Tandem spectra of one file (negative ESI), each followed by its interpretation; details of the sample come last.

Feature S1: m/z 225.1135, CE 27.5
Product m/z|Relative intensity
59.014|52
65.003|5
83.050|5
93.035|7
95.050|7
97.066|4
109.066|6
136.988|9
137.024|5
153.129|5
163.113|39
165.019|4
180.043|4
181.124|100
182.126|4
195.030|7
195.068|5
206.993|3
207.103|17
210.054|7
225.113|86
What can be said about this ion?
Ion C12H17O4-, likely [M-H]- of C12H18O4; structure open. Confidence 0.91.
Fragment ions: m/z 59.014 C2H3O2- | m/z 65.003 C4HO- | m/z 83.050 C5H7O- | m/z 93.035 C6H5O- | m/z 95.050 C6H7O- | m/z 109.066 C7H9O- | m/z 137.024 C7H5O3- (C5H12O lost) | m/z 153.129 C10H17O- (C2O3 lost) | m/z 163.113 C11H15O- (CH2O3 lost) | m/z 181.124 C11H17O2- (CO2 lost) | m/z 207.103 C12H15O3- (H2O lost) | m/z 225.113 C12H17O4- precursor

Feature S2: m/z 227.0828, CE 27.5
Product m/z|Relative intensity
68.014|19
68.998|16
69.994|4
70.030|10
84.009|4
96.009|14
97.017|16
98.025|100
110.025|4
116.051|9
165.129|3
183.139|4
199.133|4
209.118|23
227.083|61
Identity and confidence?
Ion C13H11N2O2-, likely [M-H]- of C13H12N2O2; structure open. Likely class: Indoles and derivatives. Confidence 0.98.
Fragment ions: m/z 68.014 C3H2NO- | m/z 68.998 C3HO2- | m/z 70.030 C3H4NO- | m/z 96.009 C4H2NO2- | m/z 97.017 C4H3NO2-• | m/z 98.025 C4H4NO2- | m/z 110.025 C5H4NO2- | m/z 116.051 C8H6N- | m/z 227.083 C13H11N2O2- precursor
Ranked candidates for C13H12N2O2 [M-H]-: 5-(1H-indol-3-ylmethyl)pyrrolidine-2,4-dione, O=C1CC(=O)C(Cc2c[nH]c3ccccc23)N1, p=0.36 | other, p=0.64

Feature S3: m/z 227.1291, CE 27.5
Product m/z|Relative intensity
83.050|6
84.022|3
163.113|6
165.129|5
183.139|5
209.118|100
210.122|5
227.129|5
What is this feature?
Ion formula C12H19O4-; adduct and structure open. Confidence 1.00.
Fragment ions: m/z 83.050 C5H7O- | m/z 163.113 C11H15O- (CH2O2 + H2O lost) | m/z 165.129 C11H17O- (CH2O3 lost) | m/z 183.139 C11H19O2- (CO2 lost) | m/z 209.118 C12H17O3- (H2O lost) | m/z 227.129 C12H19O4- precursor

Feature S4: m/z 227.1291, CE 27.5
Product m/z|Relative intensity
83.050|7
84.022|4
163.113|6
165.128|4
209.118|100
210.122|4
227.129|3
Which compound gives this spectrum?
Ion formula C12H19O4-; adduct and structure open. Confidence 1.00.
Fragment ions: m/z 83.050 C5H7O- | m/z 163.113 C11H15O- (CH2O2 + H2O lost) | m/z 165.128 C11H17O- (CH2O3 lost) | m/z 209.118 C12H17O3- (H2O lost) | m/z 227.129 C12H19O4- precursor

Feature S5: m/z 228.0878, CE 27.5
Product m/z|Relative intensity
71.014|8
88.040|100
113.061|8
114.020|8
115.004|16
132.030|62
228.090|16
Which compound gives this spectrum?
Ion C10H14NO5-, likely [M-H]- of C10H15NO5; structure open. Likely class: Carboxylic acids and derivatives. Confidence 1.00.
Fragment ions: m/z 71.014 C3H3O2- | m/z 88.040 C3H6NO2- | m/z 113.061 C6H9O2- | m/z 114.020 C4H4NO3- | m/z 115.004 C4H3O4- | m/z 132.030 C4H6NO4- (C6H8O lost) | m/z 228.090 C10H14NO5- precursor
Ranked candidates for C10H15NO5 [M-H]-: CCC=CCC(=O)NC(CC(=O)O)C(=O)O (in silico), p=0.16 | CC(C)=CCC(=O)NC(CC(=O)O)C(=O)O (in silico), p=0.04 | other, p=0.80

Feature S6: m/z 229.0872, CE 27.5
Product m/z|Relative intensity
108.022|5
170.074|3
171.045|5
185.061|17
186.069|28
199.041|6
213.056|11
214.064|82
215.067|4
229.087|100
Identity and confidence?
Ion formula C14H13O3-; adduct and structure open. Confidence 1.00.
Fragment ions: m/z 171.045 C11H7O2- (C3H6O lost) | m/z 185.061 C12H9O2- (C2H4O lost) | m/z 186.069 C12H10O2-• | m/z 199.041 C12H7O3- (C2H6 lost) | m/z 213.056 C13H9O3- (CH4 lost) | m/z 214.064 C13H10O3-• | m/z 229.087 C14H13O3- precursor

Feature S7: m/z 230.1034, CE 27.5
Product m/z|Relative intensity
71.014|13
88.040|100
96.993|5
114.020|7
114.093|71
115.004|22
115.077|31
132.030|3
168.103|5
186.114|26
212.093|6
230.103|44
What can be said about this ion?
Ion formula C10H16NO5-; adduct and structure open. Likely class: Carboxylic acids and derivatives. Confidence 1.00.
Fragment ions: m/z 71.014 C3H3O2- | m/z 88.040 C3H6NO2- | m/z 96.993 C4HO3- | m/z 114.020 C4H4NO3- | m/z 114.093 C6H12NO- | m/z 115.004 C4H3O4- | m/z 115.077 C6H11O2- | m/z 168.103 C9H14NO2- (CH2O3 lost) | m/z 186.114 C9H16NO3- (CO2 lost) | m/z 212.093 C10H14NO4- (H2O lost) | m/z 230.103 C10H16NO5- precursor

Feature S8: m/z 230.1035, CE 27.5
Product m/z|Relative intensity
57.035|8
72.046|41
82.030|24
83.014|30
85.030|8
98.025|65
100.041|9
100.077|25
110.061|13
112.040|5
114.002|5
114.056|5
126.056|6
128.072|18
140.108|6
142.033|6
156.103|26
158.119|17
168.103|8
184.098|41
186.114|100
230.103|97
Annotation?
Ion formula C10H16NO5-; adduct and structure open. Confidence 0.99.
Fragment ions: m/z 57.035 C3H5O- | m/z 72.046 C3H6NO- | m/z 82.030 C4H4NO- | m/z 83.014 C4H3O2- | m/z 85.030 C4H5O2- | m/z 98.025 C4H4NO2- | m/z 100.041 C4H6NO2- | m/z 100.077 C5H10NO- | m/z 110.061 C6H8NO- | m/z 112.040 C5H6NO2- | m/z 114.056 C5H8NO2- | m/z 126.056 C6H8NO2- | m/z 128.072 C6H10NO2- | m/z 140.108 C8H14NO- (C2H2O4 lost) | m/z 156.103 C8H14NO2- (C2H2O3 lost) | m/z 158.119 C8H16NO2- (C2O3 lost) | m/z 168.103 C9H14NO2- (CH2O3 lost) | m/z 184.098 C9H14NO3- (CH2O2 lost) | m/z 186.114 C9H16NO3- (CO2 lost) | m/z 230.103 C10H16NO5- precursor

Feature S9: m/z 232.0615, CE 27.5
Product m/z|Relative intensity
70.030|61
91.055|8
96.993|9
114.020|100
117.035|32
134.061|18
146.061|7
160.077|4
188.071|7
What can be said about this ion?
Ion formula C12H10NO4-; adduct and structure open. Likely class: Carboxylic acids and derivatives. Confidence 0.98.
Fragment ions: m/z 70.030 C3H4NO- | m/z 91.055 C7H7- | m/z 96.993 C4HO3- | m/z 114.020 C4H4NO3- | m/z 117.035 C8H5O- | m/z 134.061 C8H8NO- (C4H2O3 lost) | m/z 146.061 C9H8NO- (C3H2O3 lost) | m/z 188.071 C11H10NO2- (CO2 lost)

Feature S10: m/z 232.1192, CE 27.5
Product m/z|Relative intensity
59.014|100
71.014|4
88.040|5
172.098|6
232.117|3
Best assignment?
Ion C10H18NO5-, likely [M-H]- of C10H19NO5; structure open. Confidence 0.88.
Fragment ions: m/z 59.014 C2H3O2- | m/z 71.014 C3H3O2- | m/z 88.040 C3H6NO2- | m/z 172.098 C8H14NO3- (C2H4O2 lost) | m/z 232.117 C10H18NO5- precursor

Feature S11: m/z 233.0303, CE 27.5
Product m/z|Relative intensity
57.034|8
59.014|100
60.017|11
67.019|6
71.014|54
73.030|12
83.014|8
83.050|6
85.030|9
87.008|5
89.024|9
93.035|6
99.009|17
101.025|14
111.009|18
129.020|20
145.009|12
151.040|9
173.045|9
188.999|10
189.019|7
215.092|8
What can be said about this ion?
Ion C8H9O8-, likely [M-H]- of C8H10O8; structure open. Confidence 0.94.
Fragment ions: m/z 57.034 C3H5O- | m/z 59.014 C2H3O2- | m/z 67.019 C4H3O- | m/z 71.014 C3H3O2- | m/z 73.030 C3H5O2- | m/z 83.014 C4H3O2- | m/z 83.050 C5H7O- | m/z 85.030 C4H5O2- | m/z 87.008 C3H3O3- | m/z 89.024 C3H5O3- | m/z 93.035 C6H5O- | m/z 99.009 C4H3O3- | m/z 101.025 C4H5O3- | m/z 111.009 C5H3O3- | m/z 129.020 C5H5O4-

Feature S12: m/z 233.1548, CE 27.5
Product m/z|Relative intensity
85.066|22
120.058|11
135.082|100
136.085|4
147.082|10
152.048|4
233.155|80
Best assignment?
Ion formula C15H21O2-; adduct and structure open. Confidence 1.00.
Fragment ions: m/z 85.066 C5H9O- | m/z 120.058 C8H8O-• | m/z 135.082 C9H11O- (C6H10O lost) | m/z 147.082 C10H11O- (C5H10O lost) | m/z 233.155 C15H21O2- precursor

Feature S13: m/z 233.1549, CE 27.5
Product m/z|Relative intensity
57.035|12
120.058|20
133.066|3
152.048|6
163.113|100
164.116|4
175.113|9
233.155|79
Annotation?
Ion formula C15H21O2-; adduct and structure open. Confidence 1.00.
Fragment ions: m/z 57.035 C3H5O- | m/z 120.058 C8H8O-• | m/z 163.113 C11H15O- (C4H6O lost) | m/z 175.113 C12H15O- (C3H6O lost) | m/z 233.155 C15H21O2- precursor

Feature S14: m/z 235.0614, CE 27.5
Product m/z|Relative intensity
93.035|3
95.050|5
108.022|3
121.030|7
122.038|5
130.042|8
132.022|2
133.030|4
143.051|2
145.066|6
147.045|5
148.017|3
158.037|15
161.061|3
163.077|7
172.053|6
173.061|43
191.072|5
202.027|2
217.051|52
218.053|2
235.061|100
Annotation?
Ion C12H11O5-, likely [M-H]- of C12H12O5; structure open. Confidence 0.99.
Fragment ions: m/z 93.035 C6H5O- | m/z 95.050 C6H7O- | m/z 121.030 C7H5O2- | m/z 130.042 C9H6O-• | m/z 133.030 C8H5O2- | m/z 143.051 C10H7O- (C2H4O4 lost) | m/z 145.066 C10H9O- (C2H2O4 lost) | m/z 147.045 C9H7O2- (C3H4O3 lost) | m/z 158.037 C10H6O2-• | m/z 161.061 C10H9O2- (C2H2O3 lost) | m/z 163.077 C10H11O2- (C2O3 lost) | m/z 172.053 C11H8O2-• | m/z 173.061 C11H9O2- (CH2O3 lost) | m/z 191.072 C11H11O3- (CO2 lost) | m/z 217.051 C12H9O4- (H2O lost) | m/z 235.061 C12H11O5- precursor

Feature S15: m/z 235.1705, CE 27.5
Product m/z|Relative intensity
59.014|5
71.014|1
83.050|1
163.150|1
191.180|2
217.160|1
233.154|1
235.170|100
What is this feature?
Ion formula C15H23O2-; adduct and structure open. Likely class: Fatty Acyls. Confidence 1.00.
Fragment ions: m/z 59.014 C2H3O2- | m/z 71.014 C3H3O2- | m/z 83.050 C5H7O- | m/z 163.150 C12H19- (C3H4O2 lost) | m/z 191.180 C14H23- (CO2 lost) | m/z 217.160 C15H21O- (H2O lost) | m/z 235.170 C15H23O2- precursor

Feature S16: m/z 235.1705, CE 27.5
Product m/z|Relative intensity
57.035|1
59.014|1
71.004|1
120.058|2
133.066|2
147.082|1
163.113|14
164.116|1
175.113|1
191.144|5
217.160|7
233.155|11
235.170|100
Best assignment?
Ion formula C15H23O2-; adduct and structure open. Confidence 1.00.
Fragment ions: m/z 57.035 C3H5O- | m/z 59.014 C2H3O2- | m/z 120.058 C8H8O-• | m/z 133.066 C9H9O- | m/z 147.082 C10H11O- (C5H12O lost) | m/z 163.113 C11H15O- (C4H8O lost) | m/z 175.113 C12H15O- (C3H8O lost) | m/z 191.144 C13H19O- (C2H4O lost) | m/z 217.160 C15H21O- (H2O lost) | m/z 235.170 C15H23O2- precursor

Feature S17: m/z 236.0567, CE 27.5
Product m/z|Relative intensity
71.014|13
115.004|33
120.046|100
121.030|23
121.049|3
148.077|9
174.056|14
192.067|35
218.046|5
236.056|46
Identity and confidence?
Ion formula C11H10NO5-; adduct and structure open. Likely class: Carboxylic acids and derivatives. Confidence 1.00.
Fragment ions: m/z 71.014 C3H3O2- | m/z 115.004 C4H3O4- | m/z 120.046 C7H6NO- | m/z 121.030 C7H5O2- | m/z 148.077 C9H10NO- (C2O4 lost) | m/z 174.056 C10H8NO2- (CH2O3 lost) | m/z 192.067 C10H10NO3- (CO2 lost) | m/z 218.046 C11H8NO4- (H2O lost) | m/z 236.056 C11H10NO5- precursor

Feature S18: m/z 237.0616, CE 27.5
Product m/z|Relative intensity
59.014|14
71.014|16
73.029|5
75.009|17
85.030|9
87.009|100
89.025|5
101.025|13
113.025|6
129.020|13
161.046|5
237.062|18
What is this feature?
Ion C8H13O8-, likely [M-H]- of C8H14O8; structure open. Confidence 0.98.
Fragment ions: m/z 59.014 C2H3O2- | m/z 71.014 C3H3O2- | m/z 73.029 C3H5O2- | m/z 75.009 C2H3O3- | m/z 85.030 C4H5O2- | m/z 87.009 C3H3O3- | m/z 89.025 C3H5O3- | m/z 101.025 C4H5O3- | m/z 113.025 C5H5O3- | m/z 129.020 C5H5O4- | m/z 161.046 C6H9O5- (C2H4O3 lost) | m/z 237.062 C8H13O8- precursor
Ranked candidates for C8H14O8 [M-H]-: 3-Deoxy-manno-oct-2-ulosonic acid, O=C(O)C1(O)CC(O)C(O)C(C(O)CO)O1, p=0.34 | O=C(O)C(=O)CC(O)C(O)C(O)C(O)CO, p=0.14 | O=C(O)C(O)C1OC(CO)C(O)C(O)C1O, p=0.06 | other, p=0.46

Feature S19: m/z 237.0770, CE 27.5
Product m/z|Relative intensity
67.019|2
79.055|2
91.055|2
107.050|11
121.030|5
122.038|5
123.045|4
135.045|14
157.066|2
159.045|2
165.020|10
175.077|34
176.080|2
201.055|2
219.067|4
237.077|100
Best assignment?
Ion C12H13O5-, likely [M-H]- of C12H14O5; structure open. Confidence 0.99.
Fragment ions: m/z 67.019 C4H3O- | m/z 79.055 C6H7- | m/z 91.055 C7H7- | m/z 107.050 C7H7O- | m/z 121.030 C7H5O2- | m/z 122.038 C7H6O2-• | m/z 123.045 C7H7O2- | m/z 135.045 C8H7O2- | m/z 157.066 C11H9O- (CH4O4 lost) | m/z 159.045 C10H7O2- (C2H6O3 lost) | m/z 165.020 C8H5O4- (C4H8O lost) | m/z 175.077 C11H11O2- (CH2O3 lost) | m/z 201.055 C12H9O3- (2 H2O lost) | m/z 219.067 C12H11O4- (H2O lost) | m/z 237.077 C12H13O5- precursor
Ranked candidates for C12H14O5 [M-H]-: CC(C)(O)C1Cc2c(ccc(C(=O)O)c2O)O1, p=0.35 | CC(C)(O)C1Oc2ccc(C(=O)O)cc2C1O, p=0.04 | other, p=0.61

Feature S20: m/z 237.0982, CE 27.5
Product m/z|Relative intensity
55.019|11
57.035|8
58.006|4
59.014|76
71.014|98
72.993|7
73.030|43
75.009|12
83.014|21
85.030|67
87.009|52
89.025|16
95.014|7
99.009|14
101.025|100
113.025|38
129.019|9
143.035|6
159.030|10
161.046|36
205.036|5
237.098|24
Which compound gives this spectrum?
Ion formula C9H17O7-; adduct and structure open. Likely class: Organooxygen compounds. Confidence 1.00.
Fragment ions: m/z 55.019 C3H3O- | m/z 57.035 C3H5O- | m/z 59.014 C2H3O2- | m/z 71.014 C3H3O2- | m/z 72.993 C2HO3- | m/z 73.030 C3H5O2- | m/z 75.009 C2H3O3- | m/z 83.014 C4H3O2- | m/z 85.030 C4H5O2- | m/z 87.009 C3H3O3- | m/z 89.025 C3H5O3- | m/z 95.014 C5H3O2- | m/z 99.009 C4H3O3- | m/z 101.025 C4H5O3- | m/z 113.025 C5H5O3- | m/z 129.019 C5H5O4- | m/z 143.035 C6H7O4- (C3H10O3 lost) | m/z 159.030 C6H7O5- (C3H10O2 lost) | m/z 161.046 C6H9O5- (C3H8O2 lost) | m/z 237.098 C9H17O7- precursor

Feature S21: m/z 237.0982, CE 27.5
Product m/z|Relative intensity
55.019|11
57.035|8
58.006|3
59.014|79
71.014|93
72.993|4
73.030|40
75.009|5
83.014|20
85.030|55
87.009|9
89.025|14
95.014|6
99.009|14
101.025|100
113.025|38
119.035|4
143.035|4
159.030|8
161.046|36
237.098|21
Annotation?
Ion formula C9H17O7-; adduct and structure open. Likely class: Organooxygen compounds. Confidence 1.00.
Fragment ions: m/z 55.019 C3H3O- | m/z 57.035 C3H5O- | m/z 59.014 C2H3O2- | m/z 71.014 C3H3O2- | m/z 72.993 C2HO3- | m/z 73.030 C3H5O2- | m/z 75.009 C2H3O3- | m/z 83.014 C4H3O2- | m/z 85.030 C4H5O2- | m/z 87.009 C3H3O3- | m/z 89.025 C3H5O3- | m/z 95.014 C5H3O2- | m/z 99.009 C4H3O3- | m/z 101.025 C4H5O3- | m/z 113.025 C5H5O3- | m/z 159.030 C6H7O5- (C3H10O2 lost) | m/z 161.046 C6H9O5- (C3H8O2 lost) | m/z 237.098 C9H17O7- precursor

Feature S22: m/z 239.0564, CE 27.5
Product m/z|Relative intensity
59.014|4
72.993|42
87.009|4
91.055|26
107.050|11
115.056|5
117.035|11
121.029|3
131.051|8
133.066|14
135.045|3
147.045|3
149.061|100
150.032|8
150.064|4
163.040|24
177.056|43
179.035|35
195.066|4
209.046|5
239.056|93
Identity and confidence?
Ion formula C11H11O6-; adduct and structure open. Likely class: Phenylpropanoic acids. Confidence 1.00.
Fragment ions: m/z 59.014 C2H3O2- | m/z 72.993 C2HO3- | m/z 91.055 C7H7- | m/z 107.050 C7H7O- | m/z 115.056 C9H7- | m/z 117.035 C8H5O- | m/z 131.051 C9H7O- | m/z 133.066 C9H9O- | m/z 149.061 C9H9O2- (C2H2O4 lost) | m/z 163.040 C9H7O3- (C2H4O3 lost) | m/z 177.056 C10H9O3- (CH2O3 lost) | m/z 179.035 C9H7O4- (C2H4O2 lost) | m/z 209.046 C10H9O5- (CH2O lost) | m/z 239.056 C11H11O6- precursor

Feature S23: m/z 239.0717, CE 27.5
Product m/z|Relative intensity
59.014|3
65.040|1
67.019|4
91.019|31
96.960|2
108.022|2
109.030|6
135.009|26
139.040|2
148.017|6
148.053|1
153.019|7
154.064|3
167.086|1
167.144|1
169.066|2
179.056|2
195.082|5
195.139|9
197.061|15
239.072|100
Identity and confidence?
7-Hydroxyflavanone, O=C1CC(c2ccccc2)Oc2cc(O)ccc21; C15H12O3, [M-H]-. No standard was run. Confidence 0.98.
Fragment ions: m/z 59.014 C2H3O2- | m/z 67.019 C4H3O- | m/z 109.030 C6H5O2- | m/z 139.040 C7H7O3- | m/z 167.086 C13H11- (C2O3 lost) | m/z 169.066 C12H9O- (C3H2O2 lost) | m/z 195.082 C14H11O- (CO2 lost) | m/z 197.061 C13H9O2- (C2H2O lost) | m/z 239.072 C15H11O3- precursor
Ranked candidates for C15H12O3 [M-H]-: 7-Hydroxyflavanone, O=C1CC(c2ccccc2)Oc2cc(O)ccc21, p=0.98 | other, p=0.02

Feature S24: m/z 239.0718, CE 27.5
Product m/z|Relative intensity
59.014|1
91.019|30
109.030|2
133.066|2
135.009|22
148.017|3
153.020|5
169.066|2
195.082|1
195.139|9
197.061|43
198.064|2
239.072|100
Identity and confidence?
[M-H]-, C15H12O3, O=C1CC(c2ccccc2)Oc2cc(O)ccc21, 7-Hydroxyflavanone [level 2] The isomer 2',4'-Dihydroxychalcone (O=C(C=Cc1ccccc1)c1ccc(O)cc1O) fits about as well. Belongs to Phenylpropanoids and polyketides > Flavonoids.
Fragment ions: m/z 109.030 C6H5O2- | m/z 169.066 C12H9O- (C3H2O2 lost) | m/z 195.082 C14H11O- (CO2 lost) | m/z 197.061 C13H9O2- (C2H2O lost) | m/z 239.072 C15H11O3- precursor

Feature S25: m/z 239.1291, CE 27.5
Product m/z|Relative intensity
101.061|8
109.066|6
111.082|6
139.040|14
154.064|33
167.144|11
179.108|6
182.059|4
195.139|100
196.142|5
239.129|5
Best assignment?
Ion C13H19O4-, likely [M-H]- of C13H20O4; structure open. Confidence 0.99.
Fragment ions: m/z 101.061 C5H9O2- | m/z 109.066 C7H9O- | m/z 111.082 C7H11O- | m/z 139.040 C7H7O3- | m/z 154.064 C8H10O3-• | m/z 167.144 C11H19O- (C2O3 lost) | m/z 179.108 C11H15O2- (C2H4O2 lost) | m/z 195.139 C12H19O2- (CO2 lost) | m/z 239.129 C13H19O4- precursor
Ranked candidates for C13H20O4 [M-H]-: CC(C)CC(=O)C1=C(O)C(CC(C)C)OC1=O, p=0.07 | CC(C)(C)C(=O)C1(O)OC(=O)C=C1C(C)(C)C (in silico), p=0.07 | other, p=0.86

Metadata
Organism listed for the study: Amorpha fruticosa
Acquired on: Q Exactive
Dataset: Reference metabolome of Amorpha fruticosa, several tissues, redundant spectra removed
